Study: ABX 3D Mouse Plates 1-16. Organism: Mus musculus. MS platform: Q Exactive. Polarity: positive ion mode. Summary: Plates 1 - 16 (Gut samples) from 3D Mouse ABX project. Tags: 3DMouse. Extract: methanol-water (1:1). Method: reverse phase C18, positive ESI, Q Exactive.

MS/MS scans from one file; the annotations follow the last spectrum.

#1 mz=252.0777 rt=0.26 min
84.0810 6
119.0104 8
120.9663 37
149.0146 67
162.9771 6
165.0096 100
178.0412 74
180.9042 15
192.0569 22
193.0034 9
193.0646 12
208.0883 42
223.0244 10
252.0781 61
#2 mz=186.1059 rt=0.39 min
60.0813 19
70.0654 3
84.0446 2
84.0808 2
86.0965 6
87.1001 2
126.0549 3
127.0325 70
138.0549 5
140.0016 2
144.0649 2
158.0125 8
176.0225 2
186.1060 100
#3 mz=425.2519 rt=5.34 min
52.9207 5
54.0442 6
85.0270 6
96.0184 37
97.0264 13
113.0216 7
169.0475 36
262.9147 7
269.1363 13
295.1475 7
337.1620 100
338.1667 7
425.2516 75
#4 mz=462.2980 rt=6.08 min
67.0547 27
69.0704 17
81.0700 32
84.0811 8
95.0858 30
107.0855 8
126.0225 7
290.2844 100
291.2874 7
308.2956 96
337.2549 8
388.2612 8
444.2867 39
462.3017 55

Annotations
1 (252.0777): C9H15N3NaO2S+; most likely C9H15N3O2S as [M+Na]+. No structure assigned.
Assigned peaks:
  m/z 252.0781 C9H15N3NaO2S+ (precursor)
  m/z 208.0883 C8H15N3NaS+
  m/z 192.0569 C7H11N3NaS+
  m/z 178.0412 C6H9N3NaS+
  m/z 165.0096 C5H6N2NaOS+
  m/z 149.0146 C5H6N2NaS+
  m/z 119.0104 C5H4NaO2+
  m/z 84.0810 C5H10N+
Candidates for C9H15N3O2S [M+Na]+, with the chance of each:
  Ergothioneine, C[N+](C)(C)C(Cc1cnc([S-])[nH]1)C(=O)O: 0.30
  none of these: 0.70
2 (186.1059): Ion formula C8H16N3S+; adduct and structure open.
Assigned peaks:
  m/z 186.1060 C8H16N3S+ (precursor)
  m/z 127.0325 C5H7N2S+
  m/z 86.0965 C5H12N+
  m/z 60.0813 C3H10N+
Candidates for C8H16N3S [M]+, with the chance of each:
  C[N+](C)(C)CCc1csc(N)n1 (in silico): 0.11
  C[N+](C)(C)CCc1c[nH]c(=S)[nH]1: 0.04
  none of these: 0.85
3 (425.2519): C21H38NaO7+; most likely C21H38O7 as [M+Na]+. No structure assigned.
Assigned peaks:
  m/z 425.2516 C21H38NaO7+ (precursor)
  m/z 337.1620 C16H26NaO6+
  m/z 269.1363 C12H22NaO5+
  m/z 169.0475 C6H10NaO4+
  m/z 113.0216 C3H6NaO3+
  m/z 97.0264 C3H6NaO2+
  m/z 85.0270 C2H6NaO2+
4 (462.2980): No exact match. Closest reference: LPE O-18:2 ([M+H]+ 464.3136), shifted by -2.0157 (-H2). So [M+H]+ of C23H44NO6P. The formula is firmer than the structure.
Assigned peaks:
  m/z 462.3017 C23H45NO6P+ (precursor)
  m/z 444.2867 C23H43NO5P+
  m/z 388.2612 C20H39NO4P+
  m/z 308.2956 C20H38NO+
  m/z 290.2844 C20H36N+
  m/z 107.0855 C8H11+
  m/z 95.0858 C7H11+
  m/z 84.0811 C5H10N+
  m/z 81.0700 C6H9+
  m/z 69.0704 C5H9+
